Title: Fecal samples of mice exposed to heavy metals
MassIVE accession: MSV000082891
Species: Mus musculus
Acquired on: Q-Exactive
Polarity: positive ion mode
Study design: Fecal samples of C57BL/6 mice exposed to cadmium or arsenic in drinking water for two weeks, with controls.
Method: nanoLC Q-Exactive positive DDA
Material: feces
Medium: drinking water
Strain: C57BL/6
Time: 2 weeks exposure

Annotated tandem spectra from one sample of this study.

{"spectrum_id": "F1", "pepmass": 416.2472, "charge_state": "1+", "rt_seconds": 737, "mz_values": [86.0066,86.0608,93.0707,132.0118,137.0963,163.1121,195.0845,213.0947,223.0792,256.1370,259.1005,284.1324,302.1428,303.1455], "intensity_values": [2,2,2,23,2,2,3,2,3,10,10,5,100,3], "annotation": ["","","","C4H6NO2S+","","","","","","C13H22NO2S+","C12H19O4S+","C14H22NO3S+","C14H24NO4S+",""]}
Call: C21H38NO5S+ fits the precursor and fragments; [M+H]+ of C21H37NO5S. Structure not assigned.

{"spectrum_id": "F2", "pepmass": 414.2493, "charge_state": "1+", "rt_seconds": 739, "mz_values": [95.0862,125.0965,163.1121,170.1180,184.1338,223.1332,226.1443,227.1279,293.2119,336.2175,354.2282,378.2279,396.2393,414.2497], "intensity_values": [22,13,15,38,31,15,28,15,35,14,29,41,100,25], "annotation": ["C7H11+","C8H13O+","C11H15O+","C9H16NO2+","C10H18NO2+","C13H19O3+","C12H20NO3+","C12H19O4+","C18H29O3+","C19H30NO4+ loss of C2H6O3","C19H32NO5+ loss of C2H4O2","C21H32NO5+ loss of 2 H2O","C21H34NO6+ loss of H2O","precursor"]}
Call: Ion C21H36NO7+, likely [M+H]+ of C21H35NO7; structure open. (p = 0.84)

{"spectrum_id": "F3", "pepmass": 413.3058, "charge_state": "1+", "rt_seconds": 741, "mz_values": [81.0707,95.0862,109.1018,121.1016,123.0810,141.0913,145.1016,147.1173,159.1173,211.1487,253.1958,255.2116,271.2065,395.2958], "intensity_values": [22,100,19,21,22,60,20,21,27,28,56,22,21,54], "annotation": ["C6H9+","C7H11+","C8H13+","C9H13+","C8H11O+","","C11H13+","C11H15+","C12H15+","C16H19+","","","C19H27O+","C27H39O2+ loss of H2O"]}
Call: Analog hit: 9-acetyl-17-hydroxy-10,14-dimethyl-20-oxahexacyclo[11.9.0.0<2,10>.0<4,9>.0<14, 19>.0<19,21>]docosane | CC(=O)C12CCCCC1CC1C3CC4OC45CC(O)CCC5(C)C3CCC12C | [M+H-H2O]+ | delta +44.0262 | +C2H4O. That gives C27H41O3+. The formula is firmer than the structure.

{"spectrum_id": "F4", "pepmass": 425.2904, "charge_state": "1+", "rt_seconds": 742, "mz_values": [95.0862,107.0861,121.1016,133.1016,135.1173,139.1121,145.1018,159.1174,165.0915,227.1799,255.2114,335.2377,353.2485,371.2592], "intensity_values": [29,20,28,20,25,19,21,24,31,64,28,25,100,97], "annotation": ["C7H11+","C8H11+","C9H13+","C10H13+","C10H15+","C9H15O+","C11H13+","C12H15+","C10H13O2+","C17H23+","","C24H31O+ loss of H10O5","C24H33O2+ loss of H8O4","C24H35O3+ loss of 3 H2O"]}
Call: Ion C24H41O6+, likely [M+H]+ of C24H40O6; structure open. Class: Steroids and steroid derivatives. (p = 0.92).
Ranked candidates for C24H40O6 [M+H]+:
0.17 CC(CCC(=O)O)C1CCC2C3C(O)C(O)C4CC(O)CCC4(C)C3CC(O)C12C
0.12 CC(CCC(=O)O)C1(O)CCC2C3C(O)CC4CC(O)CCC4(C)C3CC(O)C21C
0.08 CC(CCC(=O)O)C1C(O)CC2C3C(O)CC4CC(O)CCC4(C)C3CC(O)C21C
0.08 1beta-Hydroxycholic acid, CC(CCC(=O)O)C1CCC2C3C(O)CC4CC(O)CC(O)C4(C)C3CC(O)C12C
0.55 other

{"spectrum_id": "F5", "pepmass": 179.1796, "charge_state": "1+", "rt_seconds": 743, "mz_values": [57.0709,59.0501,81.0707,95.0862,109.1017,119.0860,121.1016,123.1173,133.1015,137.0964,137.1327,161.0965,161.1328,179.1799], "intensity_values": [19,21,36,67,100,41,17,79,32,33,17,41,17,38], "annotation": ["C4H9+","","C6H9+ loss of C7H14","C7H11+ loss of C6H12","C8H13+ loss of C5H10","","C9H13+ loss of C4H10","C9H15+ loss of C4H8","","","C10H17+ loss of C3H6","","","precursor"]}
Call: Composition C13H23+; not identified further. (p = 1.00)

{"spectrum_id": "F6", "pepmass": 188.1648, "charge_state": "1+", "rt_seconds": 744, "mz_values": [57.0709,62.0610,67.0551,81.0706,101.0604,106.9051,109.1019,123.1174,124.1206,125.0966,127.1122,170.1543,171.1384,188.1653], "intensity_values": [29,100,3,2,6,3,6,4,5,3,17,6,19,7], "annotation": ["C4H9+","C2H8NO+","C5H7+","C6H9+","","","C8H13+ loss of C2H9NO2","C9H15+ loss of CH7NO2","","","C8H15O+ loss of C2H7NO","C10H20NO+ loss of H2O","C10H19O2+ loss of NH3","precursor"]}
Call: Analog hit: N-lauroylethanolamine | CCCCCCCCCCCC(=O)NCCO | [M+H]+ | delta -56.0626 | -C4H8. Formula C10H21NO2, [M+H]+. The scaffold is a hypothesis.

{"spectrum_id": "F7", "pepmass": 1105.5020, "charge_state": "1+", "rt_seconds": 744, "mz_values": [136.0760,159.0920,169.0763,181.0974,268.1451,301.1553,342.1454,451.1988,477.2144,479.1937,505.2094,552.2468,562.2310,580.2416], "intensity_values": [26,29,100,7,16,20,17,16,13,20,26,9,17,9], "annotation": ["C8H10NO+","C10H11N2+","C11H9N2+","C9H13N2O2+","C16H18N3O+","C17H21N2O3+","","","","","","","",""]}
Call: Best formula C56H68N10O14 as [M+H]+; not identified further.

{"spectrum_id": "F8", "pepmass": 424.3063, "charge_state": "1+", "rt_seconds": 745, "mz_values": [79.0550,93.0705,125.0601,133.1016,135.1171,139.0757,149.1328,177.1279,195.1385,325.2534,335.2378,353.2483,371.2588,389.2697], "intensity_values": [8,10,20,12,100,16,11,21,44,16,12,66,68,19], "annotation": ["C6H7+","C7H9+","C7H9O2+","C10H13+","C10H15+","C8H11O2+","C11H17+","C12H17O+","C12H19O2+","C23H33O+ loss of CH9NO4","C24H31O+ loss of H11NO4","C24H33O2+ loss of H9NO3","C24H35O3+ loss of 2 H2O + NH3","C24H37O4+ loss of H2O + NH3"]}
Call: Composition C24H42NO5+; not identified further. (p = 0.98)

{"spectrum_id": "F9", "pepmass": 133.0650, "charge_state": "1+", "rt_seconds": 747, "mz_values": [79.0550,91.0548,95.0498,103.0549,105.0415,105.0704,106.0736,133.0651], "intensity_values": [6,19,2,5,1,100,3,14], "annotation": ["C6H7+ loss of C3H2O","C7H7+ loss of C2H2O","","C8H7+ loss of CH2O","","C8H9+ loss of CO","","precursor"]}
Call: Composition C9H9O+; not identified further. (p = 1.00)

{"spectrum_id": "F10", "pepmass": 321.2426, "charge_state": "1+", "rt_seconds": 747, "mz_values": [81.0707,93.0706,95.0498,95.0862,105.0705,107.0861,109.0654,109.1017,119.0861,133.1016,143.0278,147.1173,261.1031,303.2321], "intensity_values": [12,9,100,12,9,11,11,11,9,9,11,18,13,11], "annotation": ["C6H9+","C7H9+","C6H7O+","C7H11+","C8H9+","C8H11+","C7H9O+","C8H13+","C9H11+","C10H13+","","C11H15+","",""]}
Call: Level 3: related to FA 18:3 methyl ester, with +CO (+27.9949 Da). Ion C20H33O3+, neutral C20H32O3. Treat the relationship as a lead only.

{"spectrum_id": "F11", "pepmass": 168.1021, "charge_state": "1+", "rt_seconds": 748, "mz_values": [79.0551,81.0707,93.0706,95.0863,105.0705,107.0861,109.0654,109.1016,111.0447,123.0809,123.1173,127.0760,133.1017,151.1122], "intensity_values": [8,43,19,13,73,36,100,17,21,37,26,8,13,13], "annotation": ["C6H7+ loss of C3H7NO2","C6H9+ loss of C3H5NO2","C7H9+ loss of C2H5NO2","C7H11+ loss of C2H3NO2","C8H9+ loss of CH5NO2","C8H11+ loss of CH3NO2","C7H9O+ loss of C2H5NO","C8H13+ loss of CHNO2","C6H7O2+ loss of C3H7N","C8H11O+ loss of CH3NO","","C7H11O2+ loss of C2H3N","",""]}
Call: Composition C9H14NO2+; not identified further. (p = 1.00).
Ranked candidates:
0.08 Azaspirodecanedione, O=C1CC2(CCCC2)CC(=O)N1 as [M+H]+
0.06 Hydrocinnamic acid, O=C(O)CCc1ccccc1 as [M+NH4]+
0.03 2,5-Dihydrophenylalanine, NC(CC1=CCC=CC1)C(=O)O as [M+H]+
0.83 other

{"spectrum_id": "F12", "pepmass": 287.1856, "charge_state": "1+", "rt_seconds": 749, "mz_values": [67.0551,81.0707,86.0972,93.0706,95.0862,107.0861,121.1017,133.1015,135.1172,149.1329,159.1172,163.1121,177.1279,195.1386], "intensity_values": [55,100,29,59,57,35,34,29,61,77,78,74,49,41], "annotation": ["C5H7+","C6H9+","","C7H9+","C7H11+","C8H11+","C9H13+","C10H13+","C10H15+","C11H17+","C12H15+","","C12H17O+","C12H19O2+ loss of C3H8O3"]}
Call: Ion C15H27O5+; neutral C15H26O5, RDBE 3; structure open.

{"spectrum_id": "F13", "pepmass": 163.1119, "charge_state": "1+", "rt_seconds": 749, "mz_values": [55.0553,57.0709,81.0707,89.0604,93.0706,105.0705,107.0709,107.0861,117.0704,121.0652,121.1017,135.1173,145.1016,163.1121], "intensity_values": [20,32,17,49,36,51,15,48,17,27,21,21,34,100], "annotation": ["C4H7+","C4H9+","C6H9+ loss of C5H6O","","C7H9+ loss of C4H6O","C8H9+ loss of C3H6O","","C8H11+ loss of C3H4O","C9H9+ loss of C2H6O","C8H9O+ loss of C3H6","C9H13+ loss of C2H2O","C10H15+ loss of CO","C11H13+ loss of H2O","precursor"]}
Call: Composition C11H15O+; not identified further. (p = 1.00)

{"spectrum_id": "F14", "pepmass": 357.2642, "charge_state": "1+", "rt_seconds": 749, "mz_values": [81.0707,93.0706,95.0498,95.0862,107.0861,109.0654,109.1018,111.0810,121.1016,123.1173,135.1172,147.1172,255.0229,303.2323], "intensity_values": [37,23,100,36,20,34,31,16,18,41,20,19,16,20], "annotation": ["C6H9+","C7H9+","C6H7O+","C7H11+","C8H11+","C7H9O+","C8H13+","C7H11O+","C9H13+","C9H15+","C10H15+","C11H15+","","C20H31O2+ loss of 3 H2O"]}
Call: Ion C20H37O5+, likely [M+H]+ of C20H36O5; structure open. (p = 0.78)

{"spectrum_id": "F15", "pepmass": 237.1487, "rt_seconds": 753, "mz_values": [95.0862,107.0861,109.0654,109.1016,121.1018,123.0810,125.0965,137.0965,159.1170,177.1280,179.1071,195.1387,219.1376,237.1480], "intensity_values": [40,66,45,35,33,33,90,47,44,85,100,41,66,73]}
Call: Not annotated.

{"spectrum_id": "F16", "pepmass": 417.3000, "charge_state": "1+", "rt_seconds": 756, "mz_values": [69.0344,95.0862,107.0861,121.1016,123.1173,125.0965,135.0809,153.0914,163.1485,173.1329,191.1435,209.1542,216.1058,217.1088], "intensity_values": [32,11,11,12,11,27,12,15,8,32,100,58,12,8], "annotation": ["C4H5O+","C7H11+","C8H11+","C9H13+","C9H15+","C8H13O+","C9H11O+","C9H13O2+","C12H19+","C13H17+","C13H19O+","C13H21O2+","",""]}
Call: Composition C26H41O4+; not identified further. (p = 1.00)

{"spectrum_id": "F17", "pepmass": 521.3483, "charge_state": "1+", "rt_seconds": 756, "mz_values": [95.0862,107.0862,119.0860,133.1016,145.1016,147.1172,159.1172,161.1328,173.1330,175.1487,187.1487,221.1542,391.3012,411.2906], "intensity_values": [48,40,38,42,46,46,55,39,76,100,46,41,38,48], "annotation": ["C7H11+","C8H11+","C9H11+","C10H13+","C11H13+","C11H15+","C12H15+","C12H17+","C13H17+","C13H19+","C14H19+","C14H21O2+","C28H39O+","C27H39O3+"]}
Call: Composition C30H49O7+; not identified further. (p = 1.00)

{"spectrum_id": "F18", "pepmass": 403.2481, "charge_state": "1+", "rt_seconds": 757, "mz_values": [97.0654,123.0808,147.1171,191.1072,197.1331,243.1386,303.2129,321.2219,331.2046,339.2324,349.2169,367.2275,385.2378,403.2485], "intensity_values": [44,20,17,19,41,26,18,60,27,29,93,100,43,36], "annotation": ["C6H9O+","C8H11O+","C11H15+","C12H15O2+","C15H17+","C16H19O2+","C23H27+","C23H29O+ loss of CH6O4","","C23H31O2+ loss of CH2O2 + H2O","C24H29O2+ loss of 3 H2O","C24H31O3+ loss of 2 H2O","C24H33O4+ loss of H2O","precursor"]}
Call: Ion C24H35O5+, likely [M+H]+ of C24H34O5; structure open. Class: Steroids and steroid derivatives. (p = 0.87).
Ranked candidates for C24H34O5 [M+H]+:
0.07 7alpha-Hydroxy-3,12-dioxochol-4-en-24-oic Acid, CC(CCC(=O)O)C1CCC2C3C(O)CC4=CC(=O)CCC4(C)C3CC(=O)C12C
0.04 CC12C(=O)CC3C(C(=O)CC4(C)CC(=O)CCC34C)C1CCC2CCCC(=O)O
0.03 3,12,15-Trioxo-5beta-cholan-24-oic Acid, CC(CCC(=O)O)C1CC(=O)C2C3CCC4CC(=O)CCC4(C)C3CC(=O)C12C
0.03 CC(CCC(=O)O)C1CCC2C3CCC4=C(O)C(=O)CCC4(C)C3CC(=O)C12C
0.83 other

{"spectrum_id": "F19", "pepmass": 503.3376, "charge_state": "1+", "rt_seconds": 757, "mz_values": [95.0862,119.0860,133.1016,145.1016,149.1329,159.1172,161.1328,173.1330,175.1486,177.1642,187.1487,189.1643,207.1749,503.3404], "intensity_values": [70,65,58,53,95,100,78,64,61,54,89,98,90,79], "annotation": ["C7H11+","C9H11+","C10H13+","C11H13+","C11H17+","C12H15+","C12H17+","C13H17+","C13H19+","C13H21+","C14H19+","C14H21+","C14H23O+","precursor"]}
Call: Composition C30H47O6+; not identified further. Class: Prenol lipids. (p = 1.00)

{"spectrum_id": "F20", "pepmass": 501.3220, "charge_state": "1+", "rt_seconds": 758, "mz_values": [95.0862,133.1016,145.1016,147.1172,159.1172,161.1328,173.1329,175.1486,187.1487,219.1384,233.1543,437.3074,465.3029,483.3138], "intensity_values": [51,46,49,47,58,45,100,63,57,54,49,45,60,60], "annotation": ["C7H11+","C10H13+","C11H13+","C11H15+","C12H15+","C12H17+","C13H17+","C13H19+","C14H19+","C14H19O2+","","","C30H41O4+ loss of 2 H2O",""]}
Call: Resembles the [M+H-H2O]+ spectrum of Arjungenin (CC1(C)CCC2(C(=O)O)CCC3(C)C(=CCC4C5(C)CC(O)C(O)C(C)(CO)C5CCC43C)C2C1O, m/z 487.3418); the precursor differs by +O -H2. That gives C30H45O6+. Treat the relationship as a lead only.

{"spectrum_id": "F21", "pepmass": 131.0494, "charge_state": "1+", "rt_seconds": 759, "mz_values": [57.0344,59.0501,67.0551,71.0500,85.0291,85.0655,87.0048,88.0049,91.0548,95.0497,97.0101,103.0548,113.0603,131.0496], "intensity_values": [5,5,11,32,7,17,5,17,5,7,6,100,14,44], "annotation": ["","","","","","","","","","","","C8H7+ loss of CO","","precursor"]}
Call: Composition C9H7O+; not identified further. (p = 1.00)

{"spectrum_id": "F22", "pepmass": 147.1169, "charge_state": "1+", "rt_seconds": 760, "mz_values": [55.0552,67.0552,69.0707,79.0550,81.0707,84.0816,91.0549,93.0705,101.0604,105.0704,119.0689,119.0860,123.9648,147.1171], "intensity_values": [4,6,4,6,6,4,35,4,5,58,13,63,3,100], "annotation": ["C4H7+ loss of C7H8","C5H7+ loss of C6H8","C5H9+ loss of C6H6","C6H7+ loss of C5H8","C6H9+ loss of C5H6","","C7H7+ loss of C4H8","C7H9+ loss of C4H6","","C8H9+ loss of C3H6","","C9H11+ loss of C2H4","","precursor"]}
Call: Composition C11H15+; not identified further. (p = 1.00)

{"spectrum_id": "F23", "pepmass": 416.2472, "charge_state": "1+", "rt_seconds": 760, "mz_values": [81.0707,86.0065,132.0118,184.1160,187.0792,216.1056,230.1212,242.1209,256.1371,259.1006,284.1318,288.1275,302.1428,416.2445], "intensity_values": [3,2,29,3,15,4,100,2,4,5,3,3,50,3], "annotation": ["","","C4H6NO2S+","","C9H15O2S+","","C11H20NO2S+","","C13H22NO2S+","C12H19O4S+","","","C14H24NO4S+","precursor"]}
Call: Best formula C21H37NO5S as [M+H]+; not identified further.

{"spectrum_id": "F24", "pepmass": 457.2800, "charge_state": "1+", "rt_seconds": 761, "mz_values": [81.0706,105.0704,107.0862,119.0860,121.1017,123.1172,147.1172,157.1016,165.1278,175.1122,193.1229,211.1332,229.1437,230.1474], "intensity_values": [3,2,2,2,2,3,19,2,16,4,3,7,100,2], "annotation": ["","","","","","","C11H15+","","C11H17O+","C12H15O+","","C12H19O3+","C12H21O4+",""]}
Call: Composition C24H41O8+; not identified further. Class: Fatty Acyls. (p = 1.00)

{"spectrum_id": "F25", "pepmass": 350.2905, "charge_state": "1+", "rt_seconds": 765, "mz_values": [67.0551,69.0708,81.0707,95.0862,109.1017,121.1017,123.1173,135.1173,137.1329,147.1173,161.1329,243.2115,261.2220,279.2327], "intensity_values": [18,9,45,53,40,18,26,16,13,12,13,18,41,100], "annotation": ["C5H7+","C5H9+","C6H9+","C7H11+","C8H13+","C9H13+","C9H15+","C10H15+","C10H17+","C11H15+","C12H17+","","C18H29O+ loss of H11NO4","C18H31O2+ loss of H9NO3"]}
Call: Ion C18H40NO5+, likely [M+NH4]+ of C18H36O5; structure open. Class: Fatty Acyls. (p = 0.94).
Ranked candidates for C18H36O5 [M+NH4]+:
0.19 Isophloionolic acid, O=C(O)CCCCCCCC(O)C(O)CCCCCCCCO
0.81 other

{"spectrum_id": "F26", "pepmass": 355.2469, "charge_state": "1+", "rt_seconds": 765, "mz_values": [81.0707,93.0706,95.0862,105.0705,107.0861,109.1017,121.1016,133.1016,145.1016,147.1172,153.0914,159.1172,213.1645,355.2445], "intensity_values": [14,9,13,8,12,12,12,11,9,9,9,13,8,100], "annotation": ["C6H9+","C7H9+","C7H11+","C8H9+","C8H11+","C8H13+","C9H13+","C10H13+","C11H13+","C11H15+","","C12H15+","",""]}
Call: [M+H]+ of C20H34O5; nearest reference CC1CCC2(CO)C(C(=O)O)=CCCC2C1(C)CCC(CO)CCO, or a close isomer.

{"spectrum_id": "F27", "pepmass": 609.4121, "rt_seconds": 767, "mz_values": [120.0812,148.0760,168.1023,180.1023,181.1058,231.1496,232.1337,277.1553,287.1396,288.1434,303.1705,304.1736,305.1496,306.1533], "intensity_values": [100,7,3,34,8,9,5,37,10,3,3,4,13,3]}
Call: Unassigned.

{"spectrum_id": "F28", "pepmass": 426.3217, "charge_state": "1+", "rt_seconds": 767, "mz_values": [107.0860,133.1015,147.1171,159.1171,161.1327,207.1384,213.1641,231.1748,247.1697,259.1700,261.1855,337.2530,355.2636,373.2743], "intensity_values": [8,8,11,10,10,11,9,9,21,8,22,11,100,85], "annotation": ["C8H11+","C10H13+","C11H15+","C12H15+","C12H17+","C13H19O2+","C16H21+","","","","","C24H33O+ loss of H11NO4","C24H35O2+ loss of H9NO3","C24H37O3+ loss of 2 H2O + NH3"]}
Call: Level 3: C24H40O5 | [M+NH4]+ | cholic acid or isomer | CC(CCC(=O)O)C1CCC2C3C(O)CC4CC(O)CCC4(C)C3CC(O)C12C. (Lipids and lipid-like molecules / Steroids and steroid derivatives)

{"spectrum_id": "F29", "pepmass": 572.3666, "charge_state": "1+", "rt_seconds": 768, "mz_values": [86.0754,86.0971,157.1339,158.1178,185.1289,186.1129,203.1397,271.2019,299.1971,300.2007,370.2343], "intensity_values": [1,100,14,6,12,6,4,2,69,2,8], "annotation": ["","C5H12N+","C8H17N2O+","C8H16NO2+","C9H17N2O2+","C9H16NO3+","C9H19N2O3+","","C15H27N2O4+","","C18H32N3O5+"]}
Call: Ion C27H50N5O8+, likely [M+H]+ of C27H49N5O8; structure open. Class: Carboxylic acids and derivatives. (p = 0.97)

{"spectrum_id": "F30", "pepmass": 250.1439, "charge_state": "1+", "rt_seconds": 769, "mz_values": [55.0552,57.0709,72.0816,91.0549,93.0705,105.0705,106.0741,118.0868,120.0813,133.0653,166.0869,204.1390], "intensity_values": [3,1,100,2,1,55,1,58,4,2,3,7], "annotation": ["","","C4H10N+","","","C8H9+","","C5H12NO2+","","","","C13H18NO+ loss of CH2O2"]}
Call: Composition C14H20NO3+; not identified further. Class: Carboxylic acids and derivatives. (p = 1.00)

{"spectrum_id": "F31", "pepmass": 227.1279, "charge_state": "1+", "rt_seconds": 773, "mz_values": [85.0655,107.0861,111.0446,121.1017,123.0809,131.0860,145.1015,149.0965,163.1121,167.1071,169.0864,191.1072,209.1179,227.1282], "intensity_values": [100,18,16,29,25,49,26,65,38,44,26,72,61,19], "annotation": ["C5H9O+","","C6H7O2+","","","C10H11+ loss of C2H8O4","C11H13+ loss of CH6O4","C10H13O+ loss of C2H6O3","C11H15O+ loss of CH2O2 + H2O","C10H15O2+ loss of C2H4O2","","C12H15O2+ loss of 2 H2O","C12H17O3+ loss of H2O","precursor"]}
Call: Tentative: 12-hydroxyjasmonic acid (C12H18O4, [M+H]+), O=C(O)CC1CCC(=O)C1CC=CCCO, or a close isomer.

{"spectrum_id": "F32", "pepmass": 144.1384, "charge_state": "1+", "rt_seconds": 774, "mz_values": [55.0552,57.0709,69.0707,71.0500,74.0609,81.0708,84.9605,85.0292,88.0764,98.1051,99.0813,102.0921,121.9666,144.1387], "intensity_values": [5,12,4,5,9,5,8,7,26,5,4,11,6,100], "annotation": ["C4H7+ loss of C4H11NO","C4H9+ loss of C4H9NO","C5H9+ loss of C3H9NO","C4H7O+ loss of C4H11N","C3H8NO+ loss of C5H10","C6H9+ loss of C2H9NO","","","C4H10NO+ loss of C4H8","","C6H11O+ loss of C2H7N","C5H12NO+ loss of C3H6","","precursor"]}
Call: Ion C8H18NO+, likely [M+H]+ of C8H17NO; structure open. (p = 0.95).
Ranked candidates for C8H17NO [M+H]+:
0.38 Octanamide, CCCCCCCC(N)=O
0.62 other

{"spectrum_id": "F33", "pepmass": 185.1538, "charge_state": "1+", "rt_seconds": 775, "mz_values": [69.0707,81.0706,83.0862,93.0705,95.0862,97.0654,107.0861,111.0810,117.9802,121.1016,125.0965,139.1120,149.1328,167.1070], "intensity_values": [87,58,81,63,41,56,87,48,36,76,37,42,100,43], "annotation": ["C5H9+","C6H9+","C6H11+","C7H9+ loss of C4H12O2","C7H11+ loss of C4H10O2","C6H9O+ loss of C5H12O","C8H11+ loss of C3H10O2","C7H11O+ loss of C4H10O","","C9H13+ loss of C2H8O2","C8H13O+ loss of C3H8O","C9H15O+ loss of C2H6O","C11H17+ loss of 2 H2O",""]}
Call: Level 3: related to the [M+H]+ ion of 5-Dodecanolide, CCCCCCCC1CCCC(=O)O1, with -CH2 (-14.0157 Da). So [M+H]+ of C11H20O2. Suggests one CH2 fewer (demethylated form or lower homolog). The formula is firmer than the structure.
